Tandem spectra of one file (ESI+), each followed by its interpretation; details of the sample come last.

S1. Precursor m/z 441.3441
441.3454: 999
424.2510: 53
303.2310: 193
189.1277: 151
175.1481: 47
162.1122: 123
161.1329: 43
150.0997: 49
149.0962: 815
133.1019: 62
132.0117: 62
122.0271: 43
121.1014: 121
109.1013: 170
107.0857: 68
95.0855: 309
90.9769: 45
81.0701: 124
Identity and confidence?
The ion is C26H46N2NaO2+. This ion alone may not settle the call. Observed at 5.5 min.
Fragment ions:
81.0701: C6H9+
95.0855: C7H11+
107.0857: C8H11+
109.1013: C8H13+
121.1014: C9H13+
133.1019: C10H13+
149.0962: C10H13O+
161.1329: C12H17+
175.1481: C13H19+
189.1277: C13H17O+
441.3454: C26H46N2NaO2+ (precursor)

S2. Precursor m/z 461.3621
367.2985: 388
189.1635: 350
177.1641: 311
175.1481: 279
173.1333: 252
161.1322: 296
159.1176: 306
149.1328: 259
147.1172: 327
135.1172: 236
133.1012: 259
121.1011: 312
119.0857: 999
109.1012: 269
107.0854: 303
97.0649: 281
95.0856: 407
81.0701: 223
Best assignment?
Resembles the [M+H-H2O]+ spectrum of Panaxatriol (CC1(C)CCCC(C)(C2CCC3(C)C2C(O)CC2C4(C)CCC(O)C(C)(C)C4C(O)CC23C)O1, m/z 459.3833); the precursor differs by +O -CH2. Ion formula C29H49O4+. The scaffold is a hypothesis. Observed at 5.7 min.
Fragment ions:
81.0701: C6H9+
95.0856: C7H11+
97.0649: C6H9O+
107.0854: C8H11+
109.1012: C8H13+
119.0857: C9H11+
121.1011: C9H13+
133.1012: C10H13+
135.1172: C10H15+
147.1172: C11H15+
149.1328: C11H17+
159.1176: C12H15+
161.1322: C12H17+
173.1333: C13H17+
175.1481: C13H19+
177.1641: C13H21+
189.1635: C14H21+

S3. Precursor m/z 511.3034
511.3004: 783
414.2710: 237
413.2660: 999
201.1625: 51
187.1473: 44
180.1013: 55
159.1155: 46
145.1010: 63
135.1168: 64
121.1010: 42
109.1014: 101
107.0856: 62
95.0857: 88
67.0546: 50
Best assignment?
C29H44NaO6+; most likely C29H44O6 as [M+Na]+. No structure assigned. Observed at 4.6 min.
Fragment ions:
67.0546: C5H7+
95.0857: C7H11+
107.0856: C8H11+
109.1014: C8H13+
121.1010: C9H13+
135.1168: C10H15+
145.1010: C11H13+
187.1473: C14H19+
413.2660: C24H38NaO4+
511.3004: C29H44NaO6+ (precursor)

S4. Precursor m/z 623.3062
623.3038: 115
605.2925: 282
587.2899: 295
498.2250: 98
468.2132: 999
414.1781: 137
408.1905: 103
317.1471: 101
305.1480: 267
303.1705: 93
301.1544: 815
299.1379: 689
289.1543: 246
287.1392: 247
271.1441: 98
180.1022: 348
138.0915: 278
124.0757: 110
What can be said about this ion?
C33H43N4O8+; most likely C33H42N4O8 as [M+H]+. No structure assigned. Class: Tetrapyrroles and derivatives. Observed at 4.4 min.
Fragment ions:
124.0757: C7H10NO+
138.0915: C8H12NO+
180.1022: C10H14NO2+
271.1441: C16H19N2O2+
287.1392: C16H19N2O3+
289.1543: C16H21N2O3+
299.1379: C17H19N2O3+
301.1544: C17H21N2O3+
303.1705: C17H23N2O3+
408.1905: C23H26N3O4+
414.1781: C22H26N2O6+•
468.2132: C25H30N3O6+
587.2899: C33H39N4O6+
623.3038: C33H43N4O8+ (precursor)

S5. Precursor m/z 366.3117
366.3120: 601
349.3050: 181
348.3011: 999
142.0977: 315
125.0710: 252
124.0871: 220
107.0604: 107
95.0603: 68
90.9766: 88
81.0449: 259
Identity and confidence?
C21H40N3O2+; most likely C21H39N3O2 as [M+H]+. No structure assigned. Class: Fatty Acyls. Observed at 5.6 min.
Candidates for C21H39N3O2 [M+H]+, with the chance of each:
CCCCCCCCCCCCCCC(=O)NC(CO)Cc1cnc[nH]1 (in silico) (17%)
something else (83%)
Fragment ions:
81.0449: C4H5N2+
95.0603: C5H7N2+
107.0604: C6H7N2+
124.0871: C6H10N3+
125.0710: C6H9N2O+
142.0977: C6H12N3O+
348.3011: C21H38N3O+
366.3120: C21H40N3O2+ (precursor)

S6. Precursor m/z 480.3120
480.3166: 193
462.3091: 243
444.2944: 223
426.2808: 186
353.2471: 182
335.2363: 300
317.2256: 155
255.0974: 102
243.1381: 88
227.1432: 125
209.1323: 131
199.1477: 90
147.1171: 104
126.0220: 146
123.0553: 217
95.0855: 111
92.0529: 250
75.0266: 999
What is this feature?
C27H46NO4S+; most likely C27H45NO4S as [M+H]+. No structure assigned. Class: Steroids and steroid derivatives. Observed at 4.8 min.
Candidates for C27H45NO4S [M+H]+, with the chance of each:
CSCCNC(=O)CCC(C)C1CCC2C3C(O)CC4CC(O)CCC4(C)C3CC(=O)C12C (in silico) (14%)
something else (86%)
Fragment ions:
75.0266: C3H7S+
92.0529: C3H10NS+
95.0855: C7H11+
126.0220: C2H8NO3S+
147.1171: C11H15+
199.1477: C15H19+
209.1323: C16H17+
227.1432: C16H19O+
243.1381: C16H19O2+
317.2256: C24H29+
335.2363: C24H31O+
353.2471: C24H33O2+
444.2944: C27H42NO2S+
480.3166: C27H46NO4S+ (precursor)

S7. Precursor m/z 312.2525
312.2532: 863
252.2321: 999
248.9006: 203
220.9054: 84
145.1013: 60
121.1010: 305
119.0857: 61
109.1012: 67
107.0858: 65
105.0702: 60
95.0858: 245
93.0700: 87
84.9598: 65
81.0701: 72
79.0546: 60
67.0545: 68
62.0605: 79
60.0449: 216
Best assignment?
The ion is C18H34NO3+. Observed at 4.9 min.
Fragment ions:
60.0449: C2H6NO+
62.0605: C2H8NO+
67.0545: C5H7+
79.0546: C6H7+
81.0701: C6H9+
93.0700: C7H9+
95.0858: C7H11+
105.0702: C8H9+
107.0858: C8H11+
109.1012: C8H13+
119.0857: C9H11+
121.1010: C9H13+
145.1013: C11H13+
252.2321: C16H30NO+
312.2532: C18H34NO3+ (precursor)

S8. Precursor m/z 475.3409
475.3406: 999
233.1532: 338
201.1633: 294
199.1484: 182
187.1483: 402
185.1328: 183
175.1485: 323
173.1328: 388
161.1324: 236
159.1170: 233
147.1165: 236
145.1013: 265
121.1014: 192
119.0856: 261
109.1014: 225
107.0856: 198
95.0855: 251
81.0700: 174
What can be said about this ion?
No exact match. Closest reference: ilexgeninA, CC1CCC2(C(=O)O)CCC3(C)C(=CCC4C5(C)CCC(O)C(C)(C(=O)O)C5CCC43C)C2C1(C)O ([M+H]+ 503.3367), shifted by -27.9949 (-CO). So [M+H]+ of C29H46O5. The scaffold is a hypothesis. Observed at 4.9 min.
Fragment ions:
81.0700: C6H9+
95.0855: C7H11+
107.0856: C8H11+
109.1014: C8H13+
119.0856: C9H11+
121.1014: C9H13+
145.1013: C11H13+
147.1165: C11H15+
159.1170: C12H15+
161.1324: C12H17+
173.1328: C13H17+
175.1485: C13H19+
185.1328: C14H17+
187.1483: C14H19+
199.1484: C15H19+
201.1633: C15H21+
475.3406: C29H47O5+ (precursor)

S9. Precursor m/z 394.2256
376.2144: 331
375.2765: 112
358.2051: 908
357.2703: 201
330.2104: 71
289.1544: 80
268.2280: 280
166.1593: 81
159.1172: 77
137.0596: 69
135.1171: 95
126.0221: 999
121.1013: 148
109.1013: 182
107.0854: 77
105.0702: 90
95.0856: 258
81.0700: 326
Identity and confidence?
C18H36NO6S+; most likely C18H35NO6S as [M+H]+. No structure assigned. Class: Fatty Acyls. Observed at 4.7 min.
Candidates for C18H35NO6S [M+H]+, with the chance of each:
O=C(O)CCCCCCCCCCCCCCC(=O)NCCS(=O)(=O)O (in silico) (19%)
something else (81%)
Fragment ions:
81.0700: C6H9+
95.0856: C7H11+
105.0702: C8H9+
107.0854: C8H11+
109.1013: C8H13+
121.1013: C9H13+
126.0221: C2H8NO3S+
135.1171: C10H15+
137.0596: C8H9O2+
159.1172: C12H15+
166.1593: C11H20N+
268.2280: C16H30NO2+
330.2104: C17H32NO3S+
358.2051: C18H32NO4S+
376.2144: C18H34NO5S+

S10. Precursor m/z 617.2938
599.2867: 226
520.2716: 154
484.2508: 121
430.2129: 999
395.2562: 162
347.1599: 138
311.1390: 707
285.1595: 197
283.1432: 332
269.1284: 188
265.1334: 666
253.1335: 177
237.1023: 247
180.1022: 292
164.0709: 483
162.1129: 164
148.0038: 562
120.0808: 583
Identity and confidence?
C34H41N4O7+; most likely C34H40N4O7 as [M+H]+. No structure assigned. Observed at 4.7 min.
Candidates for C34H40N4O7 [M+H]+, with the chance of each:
C=CC1=C(C)C(Cc2[nH]c(C3c4[nH]c(Cc5[nH]c(C=O)c(C)c5CC)c(C)c4C(O)C3C(=O)O)c(CCC(=O)O)c2C)NC1=O (in silico) (11%)
something else (89%)
Fragment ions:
120.0808: C8H10N+
162.1129: C7H16NO3+
164.0709: C9H10NO2+
180.1022: C10H14NO2+
237.1023: C15H13N2O+
253.1335: C16H17N2O+
265.1334: C17H17N2O+
269.1284: C16H17N2O2+
283.1432: C17H19N2O2+
285.1595: C17H21N2O2+
311.1390: C18H19N2O3+
347.1599: C18H23N2O5+
430.2129: C26H28N3O3+
484.2508: C31H34NO4+
520.2716: C31H38NO6+
599.2867: C34H39N4O6+

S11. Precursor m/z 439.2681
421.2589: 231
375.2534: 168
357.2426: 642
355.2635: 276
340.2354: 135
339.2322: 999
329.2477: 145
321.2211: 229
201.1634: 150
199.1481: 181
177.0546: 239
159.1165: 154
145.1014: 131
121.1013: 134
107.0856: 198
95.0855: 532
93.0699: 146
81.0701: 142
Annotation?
The ion is C24H39O7+. Observed at 4.5 min.
Fragment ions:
81.0701: C6H9+
93.0699: C7H9+
95.0855: C7H11+
107.0856: C8H11+
121.1013: C9H13+
145.1014: C11H13+
159.1165: C12H15+
177.0546: C10H9O3+
199.1481: C15H19+
201.1634: C15H21+
321.2211: C23H29O+
329.2477: C22H33O2+
339.2322: C23H31O2+
357.2426: C23H33O3+
375.2534: C23H35O4+
421.2589: C24H37O6+

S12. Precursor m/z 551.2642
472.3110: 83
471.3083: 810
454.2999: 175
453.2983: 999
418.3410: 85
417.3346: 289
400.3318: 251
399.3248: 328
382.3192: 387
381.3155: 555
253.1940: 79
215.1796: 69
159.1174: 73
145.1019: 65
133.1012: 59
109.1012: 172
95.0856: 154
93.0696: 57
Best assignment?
C27H44NaO8S+; most likely C27H44O8S as [M+Na]+. No structure assigned. Class: Steroids and steroid derivatives. Observed at 4.9 min.
Fragment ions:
93.0696: C7H9+
95.0856: C7H11+
109.1012: C8H13+
133.1012: C10H13+
145.1019: C11H13+
159.1174: C12H15+
215.1796: C16H23+
382.3192: C25H43NaO+•
399.3248: C25H44NaO2+
453.2983: C27H42NaO4+
471.3083: C27H44NaO5+

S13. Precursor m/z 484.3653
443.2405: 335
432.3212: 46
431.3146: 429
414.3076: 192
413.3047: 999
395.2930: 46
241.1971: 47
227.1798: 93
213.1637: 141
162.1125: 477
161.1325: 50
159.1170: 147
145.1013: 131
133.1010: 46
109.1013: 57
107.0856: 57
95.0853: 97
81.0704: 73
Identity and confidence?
The ion is C27H50NO6+. Class: Steroids and steroid derivatives. Observed at 5.0 min.
Fragment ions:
81.0704: C6H9+
95.0853: C7H11+
107.0856: C8H11+
109.1013: C8H13+
133.1010: C10H13+
145.1013: C11H13+
159.1170: C12H15+
161.1325: C12H17+
162.1125: C7H16NO3+
213.1637: C16H21+
227.1798: C17H23+
395.2930: C27H39O2+
413.3047: C27H41O3+
431.3146: C27H43O4+

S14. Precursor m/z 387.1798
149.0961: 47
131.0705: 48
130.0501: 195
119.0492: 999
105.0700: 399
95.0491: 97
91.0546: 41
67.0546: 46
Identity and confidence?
C22H27O6+; most likely C22H26O6 as [M+H]+. No structure assigned. Class: Benzene and substituted derivatives. Observed at 5.6 min.
Candidates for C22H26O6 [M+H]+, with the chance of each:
Cc1ccc(C2OC3COC(c4ccc(C)cc4)OC3C(C(O)CO)O2)cc1 (30%)
Cc1ccc(C2OCC(C(O)C(O)C3COC(c4ccc(C)cc4)O3)O2)cc1 (4%)
something else (66%)
Fragment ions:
67.0546: C5H7+
91.0546: C7H7+
95.0491: C6H7O+
105.0700: C8H9+
119.0492: C8H7O+
131.0705: C6H11O3+
149.0961: C10H13O+

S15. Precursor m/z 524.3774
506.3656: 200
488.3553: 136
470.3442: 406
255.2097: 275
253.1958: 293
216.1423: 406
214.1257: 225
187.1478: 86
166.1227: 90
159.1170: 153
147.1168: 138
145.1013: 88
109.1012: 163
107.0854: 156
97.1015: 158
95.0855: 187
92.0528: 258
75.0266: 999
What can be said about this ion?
C30H54NO4S+; most likely C30H53NO4S as [M+H]+. No structure assigned. Class: Steroids and steroid derivatives. Observed at 5.2 min.
Candidates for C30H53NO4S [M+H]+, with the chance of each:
CSCCNC(=O)C(C)CCCC(C)C1CCC2C3C(O)CC4CC(O)CCC4(C)C3CC(O)C12C (in silico) (22%)
something else (78%)
Fragment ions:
75.0266: C3H7S+
92.0528: C3H10NS+
95.0855: C7H11+
97.1015: C7H13+
107.0854: C8H11+
109.1012: C8H13+
145.1013: C11H13+
147.1168: C11H15+
159.1170: C12H15+
166.1227: C10H16NO+
187.1478: C14H19+
214.1257: C11H20NOS+
216.1423: C11H22NOS+
253.1958: C19H25+
255.2097: C19H27+
470.3442: C30H48NOS+
488.3553: C30H50NO2S+
506.3656: C30H52NO3S+

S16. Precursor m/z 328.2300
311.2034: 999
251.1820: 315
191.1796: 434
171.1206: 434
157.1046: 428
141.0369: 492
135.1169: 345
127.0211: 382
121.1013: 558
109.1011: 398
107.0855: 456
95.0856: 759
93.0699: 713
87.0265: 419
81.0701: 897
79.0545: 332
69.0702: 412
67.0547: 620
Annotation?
The ion is C18H34NO2S+. Observed at 5.3 min.
Fragment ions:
67.0547: C5H7+
69.0702: C5H9+
79.0545: C6H7+
81.0701: C6H9+
87.0265: C4H7S+
93.0699: C7H9+
95.0856: C7H11+
107.0855: C8H11+
109.1011: C8H13+
121.1013: C9H13+
127.0211: C6H7OS+
135.1169: C10H15+
141.0369: C7H9OS+
157.1046: C9H17S+
171.1206: C10H19S+
191.1796: C14H23+
251.1820: C16H27S+
311.2034: C18H31O2S+

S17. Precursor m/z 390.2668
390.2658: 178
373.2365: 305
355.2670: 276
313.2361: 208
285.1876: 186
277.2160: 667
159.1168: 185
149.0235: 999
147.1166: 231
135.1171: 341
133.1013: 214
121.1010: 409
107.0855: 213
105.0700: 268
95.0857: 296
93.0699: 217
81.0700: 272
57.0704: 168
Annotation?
Formula only (level 4): ion C20H40NO4S+; adduct uncertain. Observed at 5.0 min.
Fragment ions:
57.0704: C4H9+
81.0700: C6H9+
93.0699: C7H9+
95.0857: C7H11+
105.0700: C8H9+
107.0855: C8H11+
121.1010: C9H13+
133.1013: C10H13+
135.1171: C10H15+
147.1166: C11H15+
159.1168: C12H15+
277.2160: C18H29O2+
285.1876: C16H29O2S+
313.2361: C18H33O4+
390.2658: C20H40NO4S+ (precursor)

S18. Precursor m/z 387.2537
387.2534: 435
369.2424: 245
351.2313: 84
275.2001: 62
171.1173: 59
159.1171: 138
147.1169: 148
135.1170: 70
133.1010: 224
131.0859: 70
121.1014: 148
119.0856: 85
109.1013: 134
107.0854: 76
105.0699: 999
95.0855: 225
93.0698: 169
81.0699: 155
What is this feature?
The ion is C24H35O4+. Observed at 4.8 min.
Fragment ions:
81.0699: C6H9+
93.0698: C7H9+
95.0855: C7H11+
105.0699: C8H9+
107.0854: C8H11+
109.1013: C8H13+
119.0856: C9H11+
121.1014: C9H13+
131.0859: C10H11+
133.1010: C10H13+
135.1170: C10H15+
147.1169: C11H15+
159.1171: C12H15+
171.1173: C13H15+
275.2001: C18H27O2+
351.2313: C24H31O2+
369.2424: C24H33O3+
387.2534: C24H35O4+ (precursor)

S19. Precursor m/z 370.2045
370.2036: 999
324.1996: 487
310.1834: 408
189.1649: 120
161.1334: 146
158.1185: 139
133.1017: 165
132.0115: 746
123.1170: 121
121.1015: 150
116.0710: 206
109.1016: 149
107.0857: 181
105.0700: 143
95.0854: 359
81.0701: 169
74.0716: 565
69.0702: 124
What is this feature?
C19H32NO4S+; most likely C19H31NO4S as [M+H]+. No structure assigned. Observed at 5.0 min.
Fragment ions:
69.0702: C5H9+
81.0701: C6H9+
95.0854: C7H11+
105.0700: C8H9+
107.0857: C8H11+
109.1016: C8H13+
116.0710: C5H10NO2+
121.1015: C9H13+
123.1170: C9H15+
132.0115: C4H6NO2S+
133.1017: C10H13+
158.1185: C8H16NO2+
161.1334: C12H17+
189.1649: C14H21+
310.1834: C17H28NO2S+
324.1996: C18H30NO2S+
370.2036: C19H32NO4S+ (precursor)

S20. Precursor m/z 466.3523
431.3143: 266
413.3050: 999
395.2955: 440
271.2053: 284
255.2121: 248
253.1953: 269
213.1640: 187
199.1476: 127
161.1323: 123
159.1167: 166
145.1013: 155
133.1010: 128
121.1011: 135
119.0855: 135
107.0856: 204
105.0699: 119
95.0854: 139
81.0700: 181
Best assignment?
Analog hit: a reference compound | CCC1C(O)C2C(CC(O)C3(C)C(C(C)CC(C)C(=O)O)CCC23)C2(C)CCC(O)CC12 | [M+NH4]+ | delta -2.0157 | -H2. That gives C27H44O5 ([M+NH4]+). The scaffold is a hypothesis. Observed at 4.5 min.
Fragment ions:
81.0700: C6H9+
95.0854: C7H11+
105.0699: C8H9+
107.0856: C8H11+
119.0855: C9H11+
121.1011: C9H13+
133.1010: C10H13+
145.1013: C11H13+
159.1167: C12H15+
161.1323: C12H17+
199.1476: C15H19+
213.1640: C16H21+
253.1953: C19H25+
395.2955: C27H39O2+
413.3050: C27H41O3+

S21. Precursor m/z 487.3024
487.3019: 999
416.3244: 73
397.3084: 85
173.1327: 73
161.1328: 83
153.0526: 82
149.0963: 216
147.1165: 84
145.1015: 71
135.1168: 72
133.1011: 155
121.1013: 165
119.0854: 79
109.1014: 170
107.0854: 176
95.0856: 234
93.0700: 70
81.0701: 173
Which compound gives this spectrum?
C27H44NaO6+; most likely C27H44O6 as [M+Na]+. No structure assigned. Class: Steroids and steroid derivatives. Observed at 4.5 min.
Candidates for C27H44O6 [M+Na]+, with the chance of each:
CC(C)(O)CCC(O)C(C)(O)C1CCC2C3=CC(=O)C4CC(O)C(O)CC4(C)C3CCC21C (5%)
Ecdysone, CC(C(O)CCC(C)(C)O)C1CCC2(O)C3=CC(=O)C4CC(O)C(O)CC4(C)C3CCC12C (4%)
Ponasterone A, CC(C)CCC(O)C(C)(O)C1CCC2(O)C3=CC(=O)C4CC(O)C(O)CC4(C)C3CCC12C (3%)
2-Deoxy-20-hydroxyecdysone, CC(C)(O)CCC(O)C(C)(O)C1CCC2(O)C3=CC(=O)C4CC(O)CCC4(C)C3CCC12C (3%)
something else (85%)
Fragment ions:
81.0701: C6H9+
93.0700: C7H9+
95.0856: C7H11+
107.0854: C8H11+
109.1014: C8H13+
119.0854: C9H11+
121.1013: C9H13+
133.1011: C10H13+
135.1168: C10H15+
145.1015: C11H13+
147.1165: C11H15+
149.0963: C10H13O+
153.0526: C6H10NaO3+
161.1328: C12H17+
173.1327: C13H17+
487.3019: C27H44NaO6+ (precursor)

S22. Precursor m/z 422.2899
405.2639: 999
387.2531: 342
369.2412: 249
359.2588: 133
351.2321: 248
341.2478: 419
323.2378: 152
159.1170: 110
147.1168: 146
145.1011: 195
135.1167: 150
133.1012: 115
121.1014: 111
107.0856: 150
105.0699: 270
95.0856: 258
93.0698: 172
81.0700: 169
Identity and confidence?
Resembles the [M+NH4]+ spectrum of 12-Ketolithocholic acid (CC(CCC(=O)O)C1CCC2C3CCC4CC(O)CCC4(C)C3CC(=O)C12C, m/z 408.3108); the precursor differs by +O -H2. So [M+NH4]+ of C24H36O5. The formula is firmer than the structure. Observed at 4.8 min.
Fragment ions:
81.0700: C6H9+
93.0698: C7H9+
95.0856: C7H11+
105.0699: C8H9+
107.0856: C8H11+
121.1014: C9H13+
133.1012: C10H13+
135.1167: C10H15+
145.1011: C11H13+
147.1168: C11H15+
159.1170: C12H15+
323.2378: C23H31O+
351.2321: C24H31O2+
369.2412: C24H33O3+
387.2531: C24H35O4+
405.2639: C24H37O5+

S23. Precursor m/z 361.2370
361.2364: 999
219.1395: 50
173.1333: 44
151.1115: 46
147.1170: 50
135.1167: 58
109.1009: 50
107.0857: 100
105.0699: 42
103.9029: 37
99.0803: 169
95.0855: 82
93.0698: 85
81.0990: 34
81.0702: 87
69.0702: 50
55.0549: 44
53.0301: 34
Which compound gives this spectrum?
The ion is C22H33O4+. Observed at 5.4 min.
Fragment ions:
55.0549: C4H7+
69.0702: C5H9+
81.0702: C6H9+
93.0698: C7H9+
95.0855: C7H11+
99.0803: C6H11O+
105.0699: C8H9+
107.0857: C8H11+
109.1009: C8H13+
135.1167: C10H15+
147.1170: C11H15+
151.1115: C10H15O+
173.1333: C13H17+
361.2364: C22H33O4+ (precursor)

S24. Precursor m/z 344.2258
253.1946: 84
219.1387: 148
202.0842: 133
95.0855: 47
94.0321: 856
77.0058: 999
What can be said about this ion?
The ion is C18H34NO3S+. Observed at 4.8 min.
Fragment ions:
77.0058: C2H5OS+
94.0321: C2H8NOS+
95.0855: C7H11+

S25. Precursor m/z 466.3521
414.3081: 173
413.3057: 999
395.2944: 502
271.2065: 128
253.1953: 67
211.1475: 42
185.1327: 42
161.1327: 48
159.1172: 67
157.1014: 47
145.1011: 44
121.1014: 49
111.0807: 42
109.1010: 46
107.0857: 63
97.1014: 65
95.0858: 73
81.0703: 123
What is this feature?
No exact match. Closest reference: trihydroxycholestanoic acid, CC(CCCC(C)C1CCC2C3C(O)CC4CC(O)CCC4(C)C3CC(O)C12C)C(=O)O ([M+NH4]+ 468.3684), shifted by -2.0157 (-H2). Formula C27H44O5, [M+NH4]+. Treat the relationship as a lead only. Observed at 5.1 min.
Fragment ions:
81.0703: C6H9+
95.0858: C7H11+
97.1014: C7H13+
107.0857: C8H11+
109.1010: C8H13+
121.1014: C9H13+
145.1011: C11H13+
157.1014: C12H13+
159.1172: C12H15+
161.1327: C12H17+
185.1327: C14H17+
211.1475: C16H19+
253.1953: C19H25+
395.2944: C27H39O2+
413.3057: C27H41O3+

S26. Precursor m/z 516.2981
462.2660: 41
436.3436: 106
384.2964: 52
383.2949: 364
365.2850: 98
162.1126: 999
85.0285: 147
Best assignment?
The ion is C26H46NO7S+. Class: Steroids and steroid derivatives. Observed at 4.8 min.
Fragment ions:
85.0285: C4H5O2+
162.1126: C7H16NO3+
436.3436: C26H46NO4+
462.2660: C26H40NO4S+

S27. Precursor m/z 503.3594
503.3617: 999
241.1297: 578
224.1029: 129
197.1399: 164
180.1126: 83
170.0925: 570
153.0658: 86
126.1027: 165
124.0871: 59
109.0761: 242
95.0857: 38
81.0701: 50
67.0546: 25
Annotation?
The ion is C28H47N4O4+. Observed at 5.7 min.
Fragment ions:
67.0546: C5H7+
81.0701: C6H9+
95.0857: C7H11+
109.0761: C6H9N2+
124.0871: C6H10N3+
126.1027: C6H12N3+
153.0658: C7H9N2O2+
170.0925: C7H12N3O2+
180.1126: C9H14N3O+
197.1399: C9H17N4O+
224.1029: C10H14N3O3+
241.1297: C10H17N4O3+
503.3617: C28H47N4O4+ (precursor)

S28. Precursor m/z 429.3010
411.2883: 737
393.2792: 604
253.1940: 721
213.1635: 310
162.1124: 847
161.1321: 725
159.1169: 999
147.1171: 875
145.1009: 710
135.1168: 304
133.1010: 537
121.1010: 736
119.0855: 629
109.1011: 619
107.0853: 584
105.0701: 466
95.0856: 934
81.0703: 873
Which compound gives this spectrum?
The ion is C27H41O4+. Observed at 4.8 min.
Fragment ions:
81.0703: C6H9+
95.0856: C7H11+
105.0701: C8H9+
107.0853: C8H11+
109.1011: C8H13+
119.0855: C9H11+
121.1010: C9H13+
133.1010: C10H13+
135.1168: C10H15+
145.1009: C11H13+
147.1171: C11H15+
159.1169: C12H15+
161.1321: C12H17+
213.1635: C16H21+
253.1940: C19H25+
393.2792: C27H37O2+
411.2883: C27H39O3+

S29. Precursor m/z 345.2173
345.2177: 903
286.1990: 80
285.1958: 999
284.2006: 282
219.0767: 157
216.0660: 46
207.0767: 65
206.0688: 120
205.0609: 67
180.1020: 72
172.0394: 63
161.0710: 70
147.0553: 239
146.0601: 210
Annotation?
C20H29N2O3+; most likely C20H28N2O3 as [M+H]+. No structure assigned. Observed at 5.1 min.
Fragment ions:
146.0601: C9H8NO+
147.0553: C8H7N2O+
161.0710: C9H9N2O+
172.0394: C10H6NO2+
180.1020: C10H14NO2+
205.0609: C10H9N2O3+
206.0688: C10H10N2O3+•
207.0767: C10H11N2O3+
216.0660: C12H10NO3+
219.0767: C11H11N2O3+
284.2006: C19H26NO+
285.1958: C18H25N2O+
345.2177: C20H29N2O3+ (precursor)
